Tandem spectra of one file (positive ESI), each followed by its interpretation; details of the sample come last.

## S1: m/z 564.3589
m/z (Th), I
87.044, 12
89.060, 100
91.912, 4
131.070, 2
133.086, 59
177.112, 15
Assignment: C24H50O13, [M+NH4]+: dodecaethylene glycol or an isomer (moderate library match). C(COCCOCCOCCOCCOCCOCCOCCOCCOCCO)OCCOCCO. Belongs to Organic oxygen compounds / Organooxygen compounds. RT = 178 s.
Annotated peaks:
- m/z 87.044 C4H7O2+
- m/z 89.060 C4H9O2+
- m/z 131.070 C6H11O3+
- m/z 133.086 C6H13O3+
- m/z 177.112 C8H17O4+

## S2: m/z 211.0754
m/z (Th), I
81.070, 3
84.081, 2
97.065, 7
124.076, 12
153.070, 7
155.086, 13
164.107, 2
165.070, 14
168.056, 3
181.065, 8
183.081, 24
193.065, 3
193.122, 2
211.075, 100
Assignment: Ion formula C14H11O2+; adduct and structure open. RT = 180 s.
Annotated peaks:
- m/z 153.070 C12H9+ (C2H2O2 lost)
- m/z 155.086 C12H11+ (C2O2 lost)
- m/z 165.070 C13H9+ (CH2O2 lost)
- m/z 168.056 C12H8O+•
- m/z 181.065 C13H9O+ (CH2O lost)
- m/z 183.081 C13H11O+ (CO lost)
- m/z 193.065 C14H9O+ (H2O lost)
- m/z 211.075 C14H11O2+ precursor

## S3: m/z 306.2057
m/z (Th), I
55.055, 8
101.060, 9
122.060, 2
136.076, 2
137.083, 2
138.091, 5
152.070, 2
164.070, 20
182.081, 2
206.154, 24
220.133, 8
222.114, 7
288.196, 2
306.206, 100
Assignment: Ion formula C18H28NO3+; adduct and structure open. RT = 181 s.
Annotated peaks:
- m/z 55.055 C4H7+
- m/z 101.060 C5H9O2+
- m/z 122.060 C7H8NO+
- m/z 136.076 C8H10NO+
- m/z 138.091 C8H12NO+
- m/z 152.070 C8H10NO2+
- m/z 164.070 C9H10NO2+
- m/z 182.081 C9H12NO3+
- m/z 206.154 C13H20NO+
- m/z 220.133 C13H18NO2+ (C5H10O lost)
- m/z 288.196 C18H26NO2+ (H2O lost)
- m/z 306.206 C18H28NO3+ precursor

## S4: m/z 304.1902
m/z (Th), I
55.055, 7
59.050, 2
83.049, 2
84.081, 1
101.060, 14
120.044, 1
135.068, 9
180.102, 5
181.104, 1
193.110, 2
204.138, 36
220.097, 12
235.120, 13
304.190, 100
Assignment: Ion formula C18H26NO3+; adduct and structure open. RT = 181 s.
Annotated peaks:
- m/z 55.055 C4H7+
- m/z 59.050 C3H7O+
- m/z 83.049 C5H7O+
- m/z 101.060 C5H9O2+
- m/z 135.068 C8H9NO+•
- m/z 180.102 C10H14NO2+
- m/z 204.138 C13H18NO+
- m/z 220.097 C12H14NO3+ (C6H12 lost)
- m/z 235.120 C13H17NO3+•
- m/z 304.190 C18H26NO3+ precursor

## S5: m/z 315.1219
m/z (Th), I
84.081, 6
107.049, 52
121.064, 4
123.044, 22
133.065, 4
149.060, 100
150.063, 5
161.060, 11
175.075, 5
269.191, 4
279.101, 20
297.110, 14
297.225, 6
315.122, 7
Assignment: Ion formula C18H19O5+; adduct and structure open. Class: Furanoid lignans. RT = 182 s.
Annotated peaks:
- m/z 107.049 C7H7O+
- m/z 123.044 C7H7O2+
- m/z 133.065 C9H9O+
- m/z 149.060 C9H9O2+
- m/z 161.060 C10H9O2+
- m/z 175.075 C11H11O2+
- m/z 279.101 C18H15O3+ (2 H2O lost)
- m/z 315.122 C18H19O5+ precursor

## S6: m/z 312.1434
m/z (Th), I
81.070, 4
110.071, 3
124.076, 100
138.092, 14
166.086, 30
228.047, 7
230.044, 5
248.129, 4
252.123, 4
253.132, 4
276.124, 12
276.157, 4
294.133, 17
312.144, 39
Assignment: Ion formula C15H22NO6+; adduct and structure open. RT = 188 s.
Annotated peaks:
- m/z 81.070 C6H9+
- m/z 124.076 C7H10NO+
- m/z 138.092 C8H12NO+
- m/z 166.086 C9H12NO2+
- m/z 248.129 C14H18NO3+ (CH2O2 + H2O lost)
- m/z 252.123 C13H18NO4+ (C2H4O2 lost)
- m/z 294.133 C15H20NO5+ (H2O lost)
- m/z 312.144 C15H22NO6+ precursor

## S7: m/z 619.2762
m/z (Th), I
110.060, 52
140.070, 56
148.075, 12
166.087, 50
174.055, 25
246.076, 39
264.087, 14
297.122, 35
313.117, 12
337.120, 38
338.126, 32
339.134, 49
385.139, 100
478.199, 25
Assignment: Likely formula C33H38N4O8 ([M+H]+, ion C33H39N4O8+). Class: Tetrapyrroles and derivatives. RT = 189 s.
Annotated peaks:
- m/z 110.060 C6H8NO+
- m/z 140.070 C7H10NO2+
- m/z 148.075 C9H10NO+
- m/z 166.087 C9H12NO2+
- m/z 174.055 C10H8NO2+
- m/z 246.076 C13H12NO4+
- m/z 264.087 C13H14NO5+
- m/z 313.117 C14H19NO7+•
- m/z 337.120 C22H15N3O+•
- m/z 338.126 C19H18N2O4+•
- m/z 339.134 C19H19N2O4+
- m/z 385.139 C20H21N2O6+

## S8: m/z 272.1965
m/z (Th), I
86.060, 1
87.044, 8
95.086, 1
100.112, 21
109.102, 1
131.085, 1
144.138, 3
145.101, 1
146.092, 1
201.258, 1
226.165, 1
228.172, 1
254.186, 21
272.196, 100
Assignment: Ion formula probably C13H26N3O3+. RT = 193 s.
Annotated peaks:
- m/z 87.044 C4H7O2+
- m/z 100.112 C6H14N+
- m/z 131.085 C10H11+
- m/z 144.138 C8H18NO+
- m/z 145.101 C11H13+
- m/z 146.092 C5H12N3O2+
- m/z 228.172 C11H22N3O2+ (C2H4O lost)
- m/z 254.186 C13H24N3O2+ (H2O lost)
- m/z 272.196 C13H26N3O3+ precursor

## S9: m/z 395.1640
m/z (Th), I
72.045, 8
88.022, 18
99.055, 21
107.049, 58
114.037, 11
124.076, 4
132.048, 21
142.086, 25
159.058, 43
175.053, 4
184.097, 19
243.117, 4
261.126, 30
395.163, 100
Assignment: Ion formula C19H27N2O5S+; adduct and structure open. RT = 194 s.
Annotated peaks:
- m/z 72.045 C3H6NO+
- m/z 88.022 C3H6NS+
- m/z 99.055 C4H7N2O+
- m/z 107.049 C7H7O+
- m/z 114.037 C5H8NS+
- m/z 124.076 C7H10NO+
- m/z 132.048 C5H10NOS+
- m/z 142.086 C7H12NO2+
- m/z 159.058 C6H11N2OS+
- m/z 175.053 C6H11N2O2S+
- m/z 184.097 C9H14NO3+
- m/z 261.126 C11H21N2O3S+
- m/z 395.163 C19H27N2O5S+ precursor

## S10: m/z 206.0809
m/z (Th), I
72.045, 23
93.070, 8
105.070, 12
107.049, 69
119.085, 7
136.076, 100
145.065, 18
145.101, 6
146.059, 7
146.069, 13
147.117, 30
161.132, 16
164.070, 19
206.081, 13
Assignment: Ion formula C11H12NO3+; adduct and structure open. RT = 194 s.
Annotated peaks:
- m/z 72.045 C3H6NO+
- m/z 93.070 C7H9+
- m/z 105.070 C8H9+
- m/z 107.049 C7H7O+ (C4H5NO2 lost)
- m/z 119.085 C9H11+ (C2HNO3 lost)
- m/z 136.076 C8H10NO+ (C3H2O2 lost)
- m/z 145.065 C10H9O+ (CH3NO2 lost)
- m/z 146.059 C9H8NO+ (C2H4O2 lost)
- m/z 164.070 C9H10NO2+ (C2H2O lost)
- m/z 206.081 C11H12NO3+ precursor

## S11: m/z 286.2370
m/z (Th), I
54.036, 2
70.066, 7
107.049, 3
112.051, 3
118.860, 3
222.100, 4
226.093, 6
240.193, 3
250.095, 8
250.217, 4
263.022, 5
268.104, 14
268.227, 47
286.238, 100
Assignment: Likely formula C16H31NO3 ([M+H]+, ion C16H32NO3+). RT = 205 s.
Candidates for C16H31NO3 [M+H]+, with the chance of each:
- CC1NC(CCCCCCCCCC(=O)O)CCC1O (in silico) 0.16
- 10-hydroxy-11-piperidin-1-ylundecanoic acid, O=C(O)CCCCCCCCC(O)CN1CCCCC1 0.07
- other 0.77
Annotated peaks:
- m/z 70.066 C4H8N+
- m/z 107.049 C7H7O+
- m/z 250.217 C16H28NO+ (2 H2O lost)
- m/z 268.227 C16H30NO2+ (H2O lost)
- m/z 286.238 C16H32NO3+ precursor

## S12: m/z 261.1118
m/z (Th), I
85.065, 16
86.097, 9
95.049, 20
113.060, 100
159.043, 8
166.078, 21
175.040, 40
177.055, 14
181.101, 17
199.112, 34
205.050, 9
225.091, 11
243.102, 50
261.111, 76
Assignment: Ion formula C15H17O4+; adduct and structure open. RT = 210 s.
Annotated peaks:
- m/z 85.065 C5H9O+
- m/z 95.049 C6H7O+
- m/z 113.060 C6H9O2+
- m/z 159.043 C10H7O2+
- m/z 166.078 C13H10+•
- m/z 175.040 C10H7O3+ (C5H10O lost)
- m/z 177.055 C10H9O3+ (C5H8O lost)
- m/z 181.101 C14H13+ (CH4O4 lost)
- m/z 199.112 C14H15O+ (CH2O3 lost)
- m/z 205.050 C11H9O4+ (C4H8 lost)
- m/z 225.091 C15H13O2+ (2 H2O lost)
- m/z 243.102 C15H15O3+ (H2O lost)
- m/z 261.111 C15H17O4+ precursor

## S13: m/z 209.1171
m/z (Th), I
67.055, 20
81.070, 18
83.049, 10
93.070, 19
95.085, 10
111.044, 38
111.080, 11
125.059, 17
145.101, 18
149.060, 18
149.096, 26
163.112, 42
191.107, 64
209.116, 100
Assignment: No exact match. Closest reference: 5-(6-Methyl-6-hydroxyheptyl)furan-2(5H)-one, CC(C)(O)CCCCCC1C=CC(=O)O1 ([M+H-H2O]+ 195.1380), shifted by +13.9793 (+O -H2). Ion formula C12H17O3+. The formula is firmer than the structure. RT = 211 s.
Annotated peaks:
- m/z 67.055 C5H7+
- m/z 81.070 C6H9+
- m/z 83.049 C5H7O+
- m/z 93.070 C7H9+
- m/z 95.085 C7H11+
- m/z 111.044 C6H7O2+ (C6H10O lost)
- m/z 111.080 C7H11O+ (C5H6O2 lost)
- m/z 125.059 C7H9O2+ (C5H8O lost)
- m/z 149.060 C9H9O2+ (C3H8O lost)
- m/z 149.096 C10H13O+ (C2H4O2 lost)
- m/z 163.112 C11H15O+ (CH2O2 lost)
- m/z 191.107 C12H15O2+ (H2O lost)
- m/z 209.116 C12H17O3+ precursor

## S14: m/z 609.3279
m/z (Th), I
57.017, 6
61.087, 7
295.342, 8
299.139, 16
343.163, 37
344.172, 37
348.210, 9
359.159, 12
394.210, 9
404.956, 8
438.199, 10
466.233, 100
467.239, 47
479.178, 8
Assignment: Likely formula C33H44N4O7 ([M+H]+, ion C33H45N4O7+). Class: Tetrapyrroles and derivatives. RT = 215 s.
Annotated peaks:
- m/z 299.139 C17H19N2O3+
- m/z 343.163 C16H25NO7+•
- m/z 344.172 C19H24N2O4+•
- m/z 359.159 C19H23N2O5+
- m/z 466.233 C26H32N3O5+

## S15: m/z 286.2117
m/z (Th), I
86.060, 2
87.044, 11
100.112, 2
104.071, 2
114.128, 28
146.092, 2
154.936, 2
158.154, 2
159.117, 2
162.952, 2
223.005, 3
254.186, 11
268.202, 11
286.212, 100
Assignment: Ion C14H28N3O3+; neutral C14H27N3O3, RDBE 3; structure open. RT = 221 s.
Annotated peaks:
- m/z 86.060 C4H8NO+
- m/z 87.044 C4H7O2+
- m/z 100.112 C6H14N+
- m/z 104.071 C4H10NO2+
- m/z 114.128 C7H16N+
- m/z 146.092 C5H12N3O2+
- m/z 158.154 C9H20NO+
- m/z 159.117 C12H15+
- m/z 254.186 C13H24N3O2+ (CH4O lost)
- m/z 268.202 C14H26N3O2+ (H2O lost)
- m/z 286.212 C14H28N3O3+ precursor

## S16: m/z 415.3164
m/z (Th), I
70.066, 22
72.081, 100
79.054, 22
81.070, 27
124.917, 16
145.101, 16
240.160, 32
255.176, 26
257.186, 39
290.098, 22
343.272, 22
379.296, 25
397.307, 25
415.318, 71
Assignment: Ion formula probably C22H43N2O5+. RT = 227 s.
Annotated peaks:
- m/z 70.066 C4H8N+
- m/z 72.081 C4H10N+
- m/z 79.054 C6H7+
- m/z 81.070 C6H9+
- m/z 145.101 C11H13+
- m/z 240.160 C13H22NO3+
- m/z 257.186 C13H25N2O3+
- m/z 379.296 C22H39N2O3+ (2 H2O lost)
- m/z 397.307 C22H41N2O4+ (H2O lost)
- m/z 415.318 C22H43N2O5+ precursor

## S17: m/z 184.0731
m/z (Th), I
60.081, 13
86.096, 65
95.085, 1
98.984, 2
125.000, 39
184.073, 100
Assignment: Ion formula C5H15NO4P+; adduct and structure open. RT = 227 s.
Annotated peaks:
- m/z 60.081 C3H10N+
- m/z 86.096 C5H12N+ (H3PO4 lost)
- m/z 125.000 C2H6O4P+ (C3H9N lost)
- m/z 184.073 C5H15NO4P+ precursor

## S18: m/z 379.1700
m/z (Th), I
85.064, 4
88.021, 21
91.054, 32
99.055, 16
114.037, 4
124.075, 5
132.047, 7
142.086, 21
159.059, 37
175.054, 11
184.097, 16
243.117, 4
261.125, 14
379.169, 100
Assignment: Ion formula C19H27N2O4S+; adduct and structure open. RT = 232 s.
Candidates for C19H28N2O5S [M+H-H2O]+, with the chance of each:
- CC(C)(CO)C(O)C(=O)NCCC(=O)NCCSC(=O)Cc1ccccc1 (in silico) 0.13
- other 0.87
Annotated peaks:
- m/z 85.064 C5H9O+
- m/z 88.021 C3H6NS+
- m/z 91.054 C7H7+
- m/z 99.055 C4H7N2O+
- m/z 114.037 C5H8NS+
- m/z 124.075 C7H10NO+
- m/z 132.047 C5H10NOS+
- m/z 142.086 C7H12NO2+
- m/z 159.059 C6H11N2OS+
- m/z 184.097 C9H14NO3+
- m/z 243.117 C11H19N2O2S+
- m/z 379.169 C19H27N2O4S+ precursor

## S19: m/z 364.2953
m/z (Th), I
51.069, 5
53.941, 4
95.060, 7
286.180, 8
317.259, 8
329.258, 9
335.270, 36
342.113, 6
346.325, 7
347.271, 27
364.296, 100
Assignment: Ion formula C21H38N3O2+; adduct and structure open. RT = 235 s.
Annotated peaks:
- m/z 95.060 C5H7N2+
- m/z 317.259 C20H33N2O+ (CH5NO lost)
- m/z 329.258 C21H33N2O+ (H2O + NH3 lost)
- m/z 335.270 C20H35N2O2+ (CH3N lost)
- m/z 364.296 C21H38N3O2+ precursor

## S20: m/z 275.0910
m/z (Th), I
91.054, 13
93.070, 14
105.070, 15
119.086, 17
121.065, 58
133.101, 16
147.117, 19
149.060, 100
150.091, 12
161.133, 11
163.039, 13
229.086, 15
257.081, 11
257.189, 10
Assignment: Likely formula C15H14O5 ([M+H]+, ion C15H15O5+). Class: Stilbenes. RT = 237 s.
Candidates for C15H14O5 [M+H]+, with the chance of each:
- 6'-Hydroxy-O-desmethylangolensin, CC(C(=O)c1c(O)cc(O)cc1O)c1ccc(O)cc1 0.27
- 3'-Hydroxy-O-desmethylangolensin, CC(C(=O)c1ccc(O)c(O)c1O)c1ccc(O)cc1 0.17
- 5'-Hydroxy-O-desmethylangolensin, CC(C(=O)c1cc(O)c(O)cc1O)c1ccc(O)cc1 0.14
- 2,5-dihydroxy-4-[1-(4-hydroxyphenyl)ethyl]benzoic acid, CC(c1ccc(O)cc1)c1cc(O)c(C(=O)O)cc1O 0.04
- other 0.38
Annotated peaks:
- m/z 91.054 C7H7+
- m/z 93.070 C7H9+
- m/z 105.070 C8H9+
- m/z 119.086 C9H11+
- m/z 121.065 C8H9O+
- m/z 149.060 C9H9O2+
- m/z 163.039 C9H7O3+
- m/z 229.086 C14H13O3+ (CH2O2 lost)
- m/z 257.081 C15H13O4+ (H2O lost)

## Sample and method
Sample origin: Mus musculus
Mass spectrometer: Q Exactive
Preparation in this study: Fecal pellets extracted in 50% methanol with bead homogenization, dried and resuspended in 50% methanol with sulfadimethoxine. Injected 5 uL on a C18 Kinetex column, water/acetonitrile with formic acid, Q Exactive positive mode DDA.
Latitude and longitude as deposited: 40.10 N, 107.25 W
Social defeat: SHC
Setting: normal light:dark cycle
Material: feces
Method: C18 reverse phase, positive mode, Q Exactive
Time: day 48
Strain: C57BL/6N
Treatment: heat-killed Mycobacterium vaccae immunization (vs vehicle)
Data set: ONR Primary - Stool
